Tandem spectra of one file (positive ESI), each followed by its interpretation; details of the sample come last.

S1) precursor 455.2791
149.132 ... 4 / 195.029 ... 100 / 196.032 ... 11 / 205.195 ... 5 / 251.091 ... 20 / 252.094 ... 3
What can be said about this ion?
Likely formula C28H38O5 ([M+H]+, ion C28H39O5+). Class: Prenol lipids. tR 5.6 min.
Peaks: 149.132 = C11H17+; 195.029 = C9H7O5+; 205.195 = C15H25+; 251.091 = C13H15O5+
Candidates for C28H38O5 [M+H]+, with the chance of each: Macrocarpal C, C=C1CCC2C(C3C1CCC3(C)C(CC(C)C)c1c(O)c(C=O)c(O)c(C=O)c1O)C2(C)C, p=15%; Euglobal IVa, CC1=CCCC2(C)Oc3c(C=O)c(O)c(C=O)c(O)c3C(CC(C)C)C2C2C(CC1)C2(C)C, p=8%; CC(C)CC1c2c(O)c(C=O)c(O)c(C=O)c2OC2CC3(CC21C)C(C(C)C)=CCCC3C, p=3%; other, p=74%

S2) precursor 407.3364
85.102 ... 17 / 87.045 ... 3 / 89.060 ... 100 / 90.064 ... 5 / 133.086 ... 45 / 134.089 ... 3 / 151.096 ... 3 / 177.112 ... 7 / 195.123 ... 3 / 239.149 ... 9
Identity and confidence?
Level 3: C22H46O6 | [M+H]+ | Laureth-5 or isomer | CCCCCCCCCCCCOCCOCCOCCOCCOCCO Chain, branch and double-bond positions are not determined. (Organooxygen compounds). tR 5.6 min.
Peaks: 85.102 = C6H13+; 151.096 = C6H15O4+; 195.123 = C8H19O5+; 239.149 = C10H23O6+ loss of C12H24

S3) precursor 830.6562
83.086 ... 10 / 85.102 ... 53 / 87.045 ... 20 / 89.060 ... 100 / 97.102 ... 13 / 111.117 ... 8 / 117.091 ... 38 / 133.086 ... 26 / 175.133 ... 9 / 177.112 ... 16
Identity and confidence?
Likely formula C43H88O13 ([M+NH4]+, ion C43H92NO13+). Class: Organooxygen compounds. tR 6.1 min.
Peaks: 83.086 = C6H11+; 85.102 = C6H13+; 87.045 = C4H7O2+; 89.060 = C4H9O2+; 97.102 = C7H13+; 111.117 = C8H15+; 117.091 = C6H13O2+; 175.133 = C9H19O3+; 177.112 = C8H17O4+

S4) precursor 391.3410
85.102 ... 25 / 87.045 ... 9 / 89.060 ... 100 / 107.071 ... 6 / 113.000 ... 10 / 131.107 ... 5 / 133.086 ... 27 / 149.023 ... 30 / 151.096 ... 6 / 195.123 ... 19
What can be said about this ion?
Likely formula C22H46O5 ([M+H]+, ion C22H47O5+). Class: Organooxygen compounds. tR 5.8 min.
Peaks: 85.102 = C6H13+; 87.045 = C4H7O2+; 107.071 = C4H11O3+; 131.107 = C7H15O2+; 151.096 = C6H15O4+; 195.123 = C8H19O5+ loss of C14H28
Candidates for C22H46O5 [M+H]+, with the chance of each: CCCCCCCCCCCCOCCOCCOCC(C)OCC(C)O (in silico), p=13%; CCCCCCCCCCCCOCC(C)OCC(C)OCCOCCO, p=11%; other, p=76%

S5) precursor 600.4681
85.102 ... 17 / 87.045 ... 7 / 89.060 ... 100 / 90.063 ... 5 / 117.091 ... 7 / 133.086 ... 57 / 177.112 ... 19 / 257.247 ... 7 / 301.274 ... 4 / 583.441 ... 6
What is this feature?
Likely formula C30H62O10 ([M+NH4]+, ion C30H66NO10+). Class: Organooxygen compounds. tR 5.5 min.
Peaks: 85.102 = C6H13+; 87.045 = C4H7O2+; 89.060 = C4H9O2+; 117.091 = C6H13O2+; 177.112 = C8H17O4+; 257.247 = C16H33O2+; 301.274 = C18H37O3+; 583.441 = C30H63O10+ loss of NH3
Candidates for C30H62O10 [M+NH4]+, with the chance of each: CCCCCCCCCCOCC(C)OCC(C)OCCOCCOCCOCCOCCOCCOCCO, p=51%; Polidocanol, CCCCCCCCCCCCOCCOCCOCCOCCOCCOCCOCCOCCOCCO, p=3%; other, p=46%

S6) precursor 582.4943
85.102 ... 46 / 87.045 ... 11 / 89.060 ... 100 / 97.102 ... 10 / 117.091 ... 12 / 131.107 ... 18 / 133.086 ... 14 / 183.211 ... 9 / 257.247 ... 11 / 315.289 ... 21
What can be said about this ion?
Likely formula C31H64O8 ([M+NH4]+, ion C31H68NO8+). Class: Organooxygen compounds. tR 6.0 min.
Peaks: 85.102 = C6H13+; 87.045 = C4H7O2+; 97.102 = C7H13+; 117.091 = C6H13O2+; 131.107 = C7H15O2+; 183.211 = C13H27+; 257.247 = C16H33O2+; 315.289 = C19H39O3+

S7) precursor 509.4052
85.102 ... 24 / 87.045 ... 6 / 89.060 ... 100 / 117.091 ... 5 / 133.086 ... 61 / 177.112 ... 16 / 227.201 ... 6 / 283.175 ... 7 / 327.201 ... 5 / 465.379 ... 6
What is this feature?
Likely formula C27H56O8 ([M+H]+, ion C27H57O8+). Class: Organooxygen compounds. tR 5.6 min.
Peaks: 85.102 = C6H13+; 87.045 = C4H7O2+; 117.091 = C6H13O2+; 227.201 = C14H27O2+; 283.175 = C12H27O7+; 327.201 = C14H31O8+ loss of C13H26; 465.379 = C25H53O7+ loss of C2H4O
Candidates for C27H56O8 [M+H]+, with the chance of each: CCCCCCCCCCCCCOCCOCCOCCOCCOCCOCCOCCO, p=13%; CC(C)CCCCCCCCCCOCCOCCOCCOCCOCCOCCOCCO, p=9%; other, p=78%

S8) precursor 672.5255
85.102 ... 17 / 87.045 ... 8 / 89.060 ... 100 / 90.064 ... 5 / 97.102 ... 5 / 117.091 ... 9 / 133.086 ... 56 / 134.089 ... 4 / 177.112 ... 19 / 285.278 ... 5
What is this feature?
Likely formula C34H70O11 ([M+NH4]+, ion C34H74NO11+). Class: Organooxygen compounds. tR 5.8 min.
Peaks: 85.102 = C6H13+; 87.045 = C4H7O2+; 89.060 = C4H9O2+; 97.102 = C7H13+; 117.091 = C6H13O2+; 177.112 = C8H17O4+; 285.278 = C18H37O2+
Candidates for C34H70O11 [M+NH4]+, with the chance of each: CCCCCCCCCCCCCCOCCOCCOCCOCCOCCOCCOCCOCCOCCOCCO, p=50%; other, p=50%

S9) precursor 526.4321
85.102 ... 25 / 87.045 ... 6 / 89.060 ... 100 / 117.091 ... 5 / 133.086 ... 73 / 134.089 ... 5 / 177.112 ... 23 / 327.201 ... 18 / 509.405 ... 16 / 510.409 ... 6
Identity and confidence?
Likely formula C27H56O8 ([M+NH4]+, ion C27H60NO8+). Class: Organooxygen compounds. tR 5.5 min.
Peaks: 85.102 = C6H13+; 87.045 = C4H7O2+; 117.091 = C6H13O2+; 327.201 = C14H31O8+ loss of C13H29N; 509.405 = C27H57O8+ loss of NH3
Candidates for C27H56O8 [M+NH4]+, with the chance of each: CCCCCCCCCCCCCOCCOCCOCCOCCOCCOCCOCCO, p=19%; CCCCCCCCCCCC(C)OCCOCCOCCOCCOCCOCCOCCO (in silico), p=10%; other, p=71%

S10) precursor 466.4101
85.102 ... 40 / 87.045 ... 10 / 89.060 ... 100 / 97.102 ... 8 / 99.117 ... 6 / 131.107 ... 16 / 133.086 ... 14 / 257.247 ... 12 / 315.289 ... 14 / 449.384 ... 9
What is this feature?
Likely formula C25H52O6 ([M+NH4]+, ion C25H56NO6+). Class: Organooxygen compounds. tR 5.8 min.
Peaks: 85.102 = C6H13+; 87.045 = C4H7O2+; 97.102 = C7H13+; 99.117 = C7H15+; 131.107 = C7H15O2+; 449.384 = C25H53O6+ loss of NH3
Candidates for C25H52O6 [M+NH4]+, with the chance of each: CCCCCCCCCCCCOCCOCCOCC(C)OCC(C)OCC(C)O (in silico), p=11%; CCCCCCCCCCCCOCC(C)OCC(C)OCC(C)OCCOCCO, p=6%; other, p=83%

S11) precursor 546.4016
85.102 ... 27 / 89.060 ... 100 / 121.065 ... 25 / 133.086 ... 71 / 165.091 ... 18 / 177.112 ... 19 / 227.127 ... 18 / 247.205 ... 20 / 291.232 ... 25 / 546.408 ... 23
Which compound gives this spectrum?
Ion formula C29H56NO8+; adduct and structure open. Class: Benzene and substituted derivatives. tR 6.1 min.
Peaks: 85.102 = C6H13+; 121.065 = C8H9O+; 165.091 = C10H13O2+; 227.127 = C12H19O4+; 247.205 = C17H27O+; 291.232 = C19H31O2+

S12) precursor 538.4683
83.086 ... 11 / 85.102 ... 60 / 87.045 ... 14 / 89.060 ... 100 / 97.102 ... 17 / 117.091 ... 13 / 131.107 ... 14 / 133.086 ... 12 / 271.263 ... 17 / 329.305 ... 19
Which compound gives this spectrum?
Likely formula C29H60O7 ([M+NH4]+, ion C29H64NO7+). Class: Organooxygen compounds. tR 6.0 min.
Peaks: 83.086 = C6H11+; 85.102 = C6H13+; 87.045 = C4H7O2+; 97.102 = C7H13+; 117.091 = C6H13O2+; 131.107 = C7H15O2+; 271.263 = C17H35O2+

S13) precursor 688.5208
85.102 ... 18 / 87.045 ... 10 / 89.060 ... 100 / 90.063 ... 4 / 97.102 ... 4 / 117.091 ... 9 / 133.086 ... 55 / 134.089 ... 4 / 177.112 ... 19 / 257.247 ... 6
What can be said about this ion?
Level 3: related to the [M+NH4]+ ion of Polidocanol, CCCCCCCCCCCCOCCOCCOCCOCCOCCOCCOCCOCCOCCO, with +C4H8O2 (+88.0524 Da). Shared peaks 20, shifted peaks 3. That gives C34H70O12 ([M+NH4]+). The formula is firmer than the structure. tR 5.5 min.
Peaks: 85.102 = C6H13+; 87.045 = C4H7O2+; 89.060 = C4H9O2+; 97.102 = C7H13+; 117.091 = C6H13O2+; 177.112 = C8H17O4+; 257.247 = C16H33O2+

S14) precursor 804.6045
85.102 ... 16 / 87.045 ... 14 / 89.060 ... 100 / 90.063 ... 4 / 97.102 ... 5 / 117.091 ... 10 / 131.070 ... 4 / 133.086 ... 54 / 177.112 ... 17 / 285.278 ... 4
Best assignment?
Likely formula C40H82O14 ([M+NH4]+, ion C40H86NO14+). Class: Organooxygen compounds. tR 5.7 min.
Peaks: 85.102 = C6H13+; 87.045 = C4H7O2+; 89.060 = C4H9O2+; 97.102 = C7H13+; 117.091 = C6H13O2+; 177.112 = C8H17O4+; 285.278 = C18H37O2+
Candidates for C40H82O14 [M+NH4]+, with the chance of each: CCCCCCCCCCCCCCOCCOCCOCCOCCOCCOCCOCCOCCOCCOCCOCCOCCOCCO, p=49%; other, p=51%

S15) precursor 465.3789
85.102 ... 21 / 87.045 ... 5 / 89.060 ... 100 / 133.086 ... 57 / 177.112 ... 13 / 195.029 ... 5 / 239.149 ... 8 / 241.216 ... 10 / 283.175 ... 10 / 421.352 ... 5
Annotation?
Likely formula C25H52O7 ([M+H]+, ion C25H53O7+). Class: Organooxygen compounds. tR 5.6 min.
Peaks: 85.102 = C6H13+; 87.045 = C4H7O2+; 239.149 = C10H23O6+; 241.216 = C15H29O2+; 283.175 = C12H27O7+ loss of C13H26; 421.352 = C23H49O6+ loss of C2H4O
Candidates for C25H52O7 [M+H]+, with the chance of each: CCCCCCCCCCCCCOCCOCCOCCOCCOCCOCCO, p=30%; CC(C)CCCCCCCCCCOCCOCCOCCOCCOCCOCCO, p=5%; other, p=65%

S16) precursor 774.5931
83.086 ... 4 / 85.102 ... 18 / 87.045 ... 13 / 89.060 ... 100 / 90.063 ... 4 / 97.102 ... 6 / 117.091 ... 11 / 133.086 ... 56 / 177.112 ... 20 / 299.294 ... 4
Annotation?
Likely formula C39H80O13 ([M+NH4]+, ion C39H84NO13+). Class: Organooxygen compounds. tR 5.9 min.
Peaks: 85.102 = C6H13+; 87.045 = C4H7O2+; 89.060 = C4H9O2+; 97.102 = C7H13+; 117.091 = C6H13O2+; 177.112 = C8H17O4+; 299.294 = C19H39O2+
Candidates for C39H80O13 [M+NH4]+, with the chance of each: CCCCCCCCCCCCCCCOCCOCCOCCOCCOCCOCCOCCOCCOCCOCCOCCOCCO, p=49%; other, p=51%

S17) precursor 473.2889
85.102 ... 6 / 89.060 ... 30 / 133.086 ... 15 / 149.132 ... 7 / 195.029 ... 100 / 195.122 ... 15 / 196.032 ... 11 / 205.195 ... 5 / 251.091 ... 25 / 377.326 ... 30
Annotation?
Likely formula C28H40O6 ([M+H]+, ion C28H41O6+). Class: Prenol lipids. tR 5.6 min.
Peaks: 85.102 = C6H13+; 149.132 = C11H17+; 195.029 = C9H7O5+; 195.122 = C8H19O5+; 205.195 = C15H25+; 251.091 = C13H15O5+
Candidates for C28H40O6 [M+H]+, with the chance of each: Macrocarpal B, CC(C)CC(c1c(O)c(C=O)c(O)c(C=O)c1O)C1(C)CCC2C1C1C(CCC2(C)O)C1(C)C, p=16%; Macrocarpal E, CC(C)CC(c1c(O)c(C=O)c(O)c(C=O)c1O)C1CCC(C)C2=CC(C(C)(C)O)CCC21C, p=14%; CC(C)CC(c1c(O)c(C=O)c(O)c(C=O)c1O)C1CCC(C)(O)C2C3C(CCC12C)C3(C)C, p=9%; CC(C)CC(c1c(O)c(C=O)c(O)c(C=O)c1O)C1(C)CCC2C1=CC(C(C)(C)O)CCC2C, p=8%; C=C1CCC(C(CC(C)C)c2c(O)c(C=O)c(O)c(C=O)c2O)C2C(C)CC(C(C)(C)O)CC12, p=3%; other, p=50%

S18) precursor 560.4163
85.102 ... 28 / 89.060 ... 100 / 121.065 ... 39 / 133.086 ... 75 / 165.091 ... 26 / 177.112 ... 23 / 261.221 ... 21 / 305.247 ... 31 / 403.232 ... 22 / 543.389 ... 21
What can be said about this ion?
Likely formula C30H54O8 ([M+NH4]+, ion C30H58NO8+). tR 5.5 min.
Peaks: 85.102 = C6H13+; 121.065 = C8H9O+; 165.091 = C10H13O2+; 261.221 = C18H29O+; 305.247 = C20H33O2+; 403.232 = C20H35O8+ loss of C10H23N; 543.389 = C30H55O8+ loss of NH3

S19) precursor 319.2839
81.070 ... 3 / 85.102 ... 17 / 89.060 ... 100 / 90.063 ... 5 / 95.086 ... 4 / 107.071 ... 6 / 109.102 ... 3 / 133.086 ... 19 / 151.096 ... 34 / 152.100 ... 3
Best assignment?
[M+H]+ of C18H38O4. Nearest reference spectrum Triethylene Glycol Monododecyl Ether, CCCCCCCCCCCCOCCOCCOCCO; the fit is partial, so an isomer is as likely. Branching and double-bond position are not determined by this spectrum. tR 5.6 min.
Peaks: 85.102 = C6H13+; 107.071 = C4H11O3+; 151.096 = C6H15O4+ loss of C12H24

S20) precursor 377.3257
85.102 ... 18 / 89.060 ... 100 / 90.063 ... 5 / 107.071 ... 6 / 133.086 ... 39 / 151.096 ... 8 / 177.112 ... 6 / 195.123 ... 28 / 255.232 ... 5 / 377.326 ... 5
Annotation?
Likely formula C21H44O5 ([M+H]+, ion C21H45O5+). Class: Organooxygen compounds. tR 5.7 min.
Peaks: 85.102 = C6H13+; 107.071 = C4H11O3+; 151.096 = C6H15O4+; 195.123 = C8H19O5+ loss of C13H26; 377.326 = C21H45O5+ precursor
Candidates for C21H44O5 [M+H]+, with the chance of each: 2-[2-[2-(2-tridecoxyethoxy)ethoxy]ethoxy]ethanol, CCCCCCCCCCCCCOCCOCCOCCOCCO, p=43%; 2-[2-[2-[2-(11-methyldodecoxy)ethoxy]ethoxy]ethoxy]ethanol, CC(C)CCCCCCCCCCOCCOCCOCCOCCO, p=5%; other, p=52%

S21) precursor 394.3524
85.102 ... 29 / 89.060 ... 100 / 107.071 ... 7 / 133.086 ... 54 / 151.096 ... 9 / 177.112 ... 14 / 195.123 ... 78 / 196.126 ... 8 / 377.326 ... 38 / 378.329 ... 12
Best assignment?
Likely formula C21H44O5 ([M+NH4]+, ion C21H48NO5+). Class: Organooxygen compounds. tR 5.6 min.
Peaks: 85.102 = C6H13+; 107.071 = C4H11O3+; 151.096 = C6H15O4+; 195.123 = C8H19O5+ loss of C13H29N; 377.326 = C21H45O5+ loss of NH3
Candidates for C21H44O5 [M+NH4]+, with the chance of each: 2-[2-[2-(2-tridecoxyethoxy)ethoxy]ethoxy]ethanol, CCCCCCCCCCCCCOCCOCCOCCOCCO, p=30%; 2-[2-[2-[2-(11-methyldodecoxy)ethoxy]ethoxy]ethoxy]ethanol, CC(C)CCCCCCCCCCOCCOCCOCCOCCO, p=5%; other, p=65%

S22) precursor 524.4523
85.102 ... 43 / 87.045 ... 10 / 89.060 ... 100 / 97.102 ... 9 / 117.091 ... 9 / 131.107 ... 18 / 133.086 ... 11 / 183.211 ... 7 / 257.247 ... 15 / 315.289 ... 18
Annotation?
Likely formula C28H58O7 ([M+NH4]+, ion C28H62NO7+). Class: Organooxygen compounds. tR 5.9 min.
Peaks: 85.102 = C6H13+; 87.045 = C4H7O2+; 97.102 = C7H13+; 117.091 = C6H13O2+; 131.107 = C7H15O2+; 183.211 = C13H27+; 257.247 = C16H33O2+

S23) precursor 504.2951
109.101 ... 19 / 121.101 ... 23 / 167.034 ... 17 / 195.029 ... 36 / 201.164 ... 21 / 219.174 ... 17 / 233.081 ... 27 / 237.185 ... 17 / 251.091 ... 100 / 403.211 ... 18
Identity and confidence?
Likely formula C28H38O7 ([M+NH4]+, ion C28H42NO7+). tR 5.6 min.
Peaks: 109.101 = C8H13+; 121.101 = C9H13+; 167.034 = C8H7O4+; 195.029 = C9H7O5+; 201.164 = C15H21+; 219.174 = C15H23O+; 233.081 = C13H13O4+; 237.185 = C15H25O2+; 251.091 = C13H15O5+; 403.211 = C23H31O6+ loss of C5H11NO
Candidates for C28H38O7 [M+NH4]+, with the chance of each: Macrocarpal N, CC(=O)CCC1C(C2C(=O)CCC2(C)C(CC(C)C)c2c(O)c(C=O)c(O)c(C=O)c2O)C1(C)C, p=13%; other, p=87%

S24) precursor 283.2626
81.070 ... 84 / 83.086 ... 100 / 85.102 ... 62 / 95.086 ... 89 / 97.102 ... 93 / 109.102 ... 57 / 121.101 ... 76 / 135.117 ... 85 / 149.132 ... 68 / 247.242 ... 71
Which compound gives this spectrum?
Ion formula C18H35O2+; adduct and structure open. tR 5.5 min.
Peaks: 81.070 = C6H9+; 83.086 = C6H11+; 85.102 = C6H13+ loss of C12H22O2; 95.086 = C7H11+ loss of C11H24O2; 97.102 = C7H13+ loss of C11H22O2; 109.102 = C8H13+ loss of C10H22O2; 121.101 = C9H13+ loss of C9H22O2; 135.117 = C10H15+ loss of C8H20O2; 149.132 = C11H17+ loss of C7H18O2; 247.242 = C18H31+ loss of 2 H2O

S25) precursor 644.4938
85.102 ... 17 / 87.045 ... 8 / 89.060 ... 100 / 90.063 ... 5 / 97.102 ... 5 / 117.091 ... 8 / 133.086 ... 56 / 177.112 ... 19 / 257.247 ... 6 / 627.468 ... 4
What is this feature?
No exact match. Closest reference: Polidocanol, CCCCCCCCCCCCOCCOCCOCCOCCOCCOCCOCCOCCOCCO ([M+NH4]+ 600.4681), shifted by +44.0262 (+C2H4O). 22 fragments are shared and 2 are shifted. That gives C32H66O11 ([M+NH4]+). The link is tentative. tR 5.5 min.
Peaks: 85.102 = C6H13+; 87.045 = C4H7O2+; 89.060 = C4H9O2+; 97.102 = C7H13+; 117.091 = C6H13O2+; 177.112 = C8H17O4+; 257.247 = C16H33O2+; 627.468 = C32H67O11+ loss of NH3

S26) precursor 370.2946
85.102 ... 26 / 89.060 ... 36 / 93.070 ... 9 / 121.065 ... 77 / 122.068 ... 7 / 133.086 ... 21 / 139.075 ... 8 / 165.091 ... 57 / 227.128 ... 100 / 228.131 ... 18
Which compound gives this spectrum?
Likely formula C21H36O4 ([M+NH4]+, ion C21H40NO4+). Class: Phenol ethers. tR 5.5 min.
Peaks: 85.102 = C6H13+; 93.070 = C7H9+; 121.065 = C8H9O+; 139.075 = C8H11O2+; 165.091 = C10H13O2+; 227.128 = C12H19O4+ loss of C9H21N
Candidates for C21H36O4 [M+NH4]+, with the chance of each: CCCCCCC(C)(C)c1ccc(OCCOCCOCCO)cc1, p=29%; other, p=71%

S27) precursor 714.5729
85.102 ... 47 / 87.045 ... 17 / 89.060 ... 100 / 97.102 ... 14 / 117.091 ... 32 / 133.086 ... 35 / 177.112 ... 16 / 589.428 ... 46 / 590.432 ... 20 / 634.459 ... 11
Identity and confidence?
Likely formula C37H76O11 ([M+NH4]+, ion C37H80NO11+). Class: Organooxygen compounds. tR 6.0 min.
Peaks: 85.102 = C6H13+; 87.045 = C4H7O2+; 97.102 = C7H13+; 117.091 = C6H13O2+
Candidates for C37H76O11 [M+NH4]+, with the chance of each: CCCCCCCCCCCCCCOCC(C)OCC(C)OCC(C)OCCOCCOCCOCCOCCOCCOCCO, p=18%; CCCCCCCCCCCCCOCC(C)OCC(C)OCC(C)OCC(C)OCCOCCOCCOCCOCCOCCO, p=8%; other, p=74%

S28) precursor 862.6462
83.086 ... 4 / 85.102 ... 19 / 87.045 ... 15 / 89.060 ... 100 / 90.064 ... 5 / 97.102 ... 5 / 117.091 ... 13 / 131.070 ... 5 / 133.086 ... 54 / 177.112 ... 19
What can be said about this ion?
Likely formula C43H88O15 ([M+NH4]+, ion C43H92NO15+). Class: Organooxygen compounds. tR 5.8 min.
Peaks: 83.086 = C6H11+; 85.102 = C6H13+; 87.045 = C4H7O2+; 89.060 = C4H9O2+; 97.102 = C7H13+; 117.091 = C6H13O2+; 131.070 = C6H11O3+; 177.112 = C8H17O4+
Candidates for C43H88O15 [M+NH4]+, with the chance of each: CCCCCCCCCCCCCCCOCCOCCOCCOCCOCCOCCOCCOCCOCCOCCOCCOCCOCCOCCO, p=30%; other, p=70%

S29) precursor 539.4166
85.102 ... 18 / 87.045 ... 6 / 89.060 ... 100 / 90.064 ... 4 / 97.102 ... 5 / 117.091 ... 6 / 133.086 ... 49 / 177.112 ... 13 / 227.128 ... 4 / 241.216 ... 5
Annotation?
Ion formula C28H59O9+; adduct and structure open. Class: Organooxygen compounds. tR 5.5 min.
Peaks: 85.102 = C6H13+; 87.045 = C4H7O2+; 89.060 = C4H9O2+; 97.102 = C7H13+; 117.091 = C6H13O2+; 177.112 = C8H17O4+; 241.216 = C15H29O2+

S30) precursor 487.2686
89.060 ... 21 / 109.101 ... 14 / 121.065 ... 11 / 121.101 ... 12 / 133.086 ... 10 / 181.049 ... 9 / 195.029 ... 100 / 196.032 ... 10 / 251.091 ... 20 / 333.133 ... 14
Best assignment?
Likely formula C28H38O7 ([M+H]+, ion C28H39O7+). Class: Prenol lipids. tR 5.4 min.
Peaks: 109.101 = C8H13+; 121.065 = C8H9O+; 121.101 = C9H13+; 181.049 = C9H9O4+; 195.029 = C9H7O5+; 251.091 = C13H15O5+; 333.133 = C18H21O6+ loss of C10H18O
Candidates for C28H38O7 [M+H]+, with the chance of each: Macrocarpal N, CC(=O)CCC1C(C2C(=O)CCC2(C)C(CC(C)C)c2c(O)c(C=O)c(O)c(C=O)c2O)C1(C)C, p=27%; other, p=73%

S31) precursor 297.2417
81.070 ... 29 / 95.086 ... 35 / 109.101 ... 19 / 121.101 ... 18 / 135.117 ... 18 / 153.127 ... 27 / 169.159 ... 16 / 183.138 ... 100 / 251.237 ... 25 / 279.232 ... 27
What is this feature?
Ion formula C18H33O3+; adduct and structure open. tR 5.4 min.
Peaks: 81.070 = C6H9+; 95.086 = C7H11+; 109.101 = C8H13+ loss of C10H20O3; 121.101 = C9H13+ loss of C9H20O3; 135.117 = C10H15+ loss of C8H18O3; 153.127 = C10H17O+ loss of C8H16O2; 169.159 = C11H21O+ loss of C7H12O2; 183.138 = C11H19O2+ loss of C7H14O; 251.237 = C17H31O+ loss of CH2O2; 279.232 = C18H31O2+ loss of H2O

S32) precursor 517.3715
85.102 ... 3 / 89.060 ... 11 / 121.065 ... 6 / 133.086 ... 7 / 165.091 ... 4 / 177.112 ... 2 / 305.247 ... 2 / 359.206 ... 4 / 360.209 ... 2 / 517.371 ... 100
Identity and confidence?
Likely formula C26H54O8 ([M+Na]+, ion C26H54NaO8+). Class: Organooxygen compounds. Another ion of the same compound would help confirm this. tR 5.5 min.
Peaks: 85.102 = C6H13+; 89.060 = C4H9O2+; 121.065 = C8H9O+; 165.091 = C10H13O2+; 177.112 = C8H17O4+; 517.371 = C26H54NaO8+ precursor

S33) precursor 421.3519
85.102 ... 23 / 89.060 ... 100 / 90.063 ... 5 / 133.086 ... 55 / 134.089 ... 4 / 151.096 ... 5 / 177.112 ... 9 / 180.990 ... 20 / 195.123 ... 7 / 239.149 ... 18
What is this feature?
Likely formula C23H48O6 ([M+H]+, ion C23H49O6+). Class: Organooxygen compounds. tR 5.6 min.
Peaks: 85.102 = C6H13+; 151.096 = C6H15O4+; 195.123 = C8H19O5+; 239.149 = C10H23O6+ loss of C13H26
Candidates for C23H48O6 [M+H]+, with the chance of each: 2-[2-[2-[2-(2-tridecoxyethoxy)ethoxy]ethoxy]ethoxy]ethanol, CCCCCCCCCCCCCOCCOCCOCCOCCOCCO, p=30%; other, p=70%

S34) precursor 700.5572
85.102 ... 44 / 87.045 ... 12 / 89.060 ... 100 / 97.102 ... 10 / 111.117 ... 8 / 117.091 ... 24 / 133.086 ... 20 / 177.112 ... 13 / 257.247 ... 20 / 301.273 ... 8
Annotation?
Likely formula C36H74O11 ([M+NH4]+, ion C36H78NO11+). Class: Organooxygen compounds. tR 5.8 min.
Peaks: 85.102 = C6H13+; 87.045 = C4H7O2+; 89.060 = C4H9O2+; 97.102 = C7H13+; 111.117 = C8H15+; 117.091 = C6H13O2+; 177.112 = C8H17O4+; 257.247 = C16H33O2+; 301.273 = C18H37O3+
Candidates for C36H74O11 [M+NH4]+, with the chance of each: CCCCCCCCCCCCCCCCOCCOCCOCCOCCOCCOCCOCCOCCOCCOCCO, p=50%; other, p=50%

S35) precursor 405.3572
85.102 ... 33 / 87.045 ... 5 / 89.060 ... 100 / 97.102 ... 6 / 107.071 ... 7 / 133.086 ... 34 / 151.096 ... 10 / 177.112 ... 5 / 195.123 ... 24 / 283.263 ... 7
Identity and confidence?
Ion formula C23H49O5+; adduct and structure open. Class: Organooxygen compounds. tR 5.9 min.
Peaks: 85.102 = C6H13+; 87.045 = C4H7O2+; 97.102 = C7H13+; 107.071 = C4H11O3+; 151.096 = C6H15O4+; 195.123 = C8H19O5+

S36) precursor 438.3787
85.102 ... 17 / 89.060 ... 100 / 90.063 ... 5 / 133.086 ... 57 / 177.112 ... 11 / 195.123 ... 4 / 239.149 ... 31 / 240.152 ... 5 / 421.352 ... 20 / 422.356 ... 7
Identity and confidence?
Likely formula C23H48O6 ([M+NH4]+, ion C23H52NO6+). Class: Organooxygen compounds. tR 5.7 min.
Peaks: 85.102 = C6H13+; 195.123 = C8H19O5+; 239.149 = C10H23O6+ loss of C13H29N; 421.352 = C23H49O6+ loss of NH3
Candidates for C23H48O6 [M+NH4]+, with the chance of each: 2-[2-[2-[2-(2-tridecoxyethoxy)ethoxy]ethoxy]ethoxy]ethanol, CCCCCCCCCCCCCOCCOCCOCCOCCOCCO, p=30%; other, p=70%

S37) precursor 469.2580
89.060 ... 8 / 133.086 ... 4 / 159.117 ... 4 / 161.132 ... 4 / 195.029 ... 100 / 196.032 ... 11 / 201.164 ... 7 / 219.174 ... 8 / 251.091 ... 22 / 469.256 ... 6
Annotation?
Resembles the [M+H]+ spectrum of Macrocarpal B (CC(C)CC(c1c(O)c(C=O)c(O)c(C=O)c1O)C1(C)CCC2C1C1C(CCC2(C)O)C1(C)C, m/z 473.2898); the precursor differs by -H4. 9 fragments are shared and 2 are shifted. Formula C28H36O6, [M+H]+. The link is tentative. tR 5.6 min.
Peaks: 195.029 = C9H7O5+; 251.091 = C13H15O5+; 469.256 = C28H37O6+ precursor

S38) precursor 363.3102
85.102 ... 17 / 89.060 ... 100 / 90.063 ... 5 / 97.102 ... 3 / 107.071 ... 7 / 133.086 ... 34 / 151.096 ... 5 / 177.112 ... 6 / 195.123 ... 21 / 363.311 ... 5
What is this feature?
Ion formula C20H43O5+; adduct and structure open. tR 5.6 min.
Peaks: 85.102 = C6H13+; 107.071 = C4H11O3+; 151.096 = C6H15O4+; 195.123 = C8H19O5+ loss of C12H24; 363.311 = C20H43O5+ precursor

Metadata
Source given for the study: environmental samples
MS platform: Q Exactive
Study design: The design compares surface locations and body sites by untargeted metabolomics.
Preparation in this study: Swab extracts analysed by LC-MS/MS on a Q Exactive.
Material: car surface swab
Area: Driver
Data set: MS Human habitat Group 3
Tags: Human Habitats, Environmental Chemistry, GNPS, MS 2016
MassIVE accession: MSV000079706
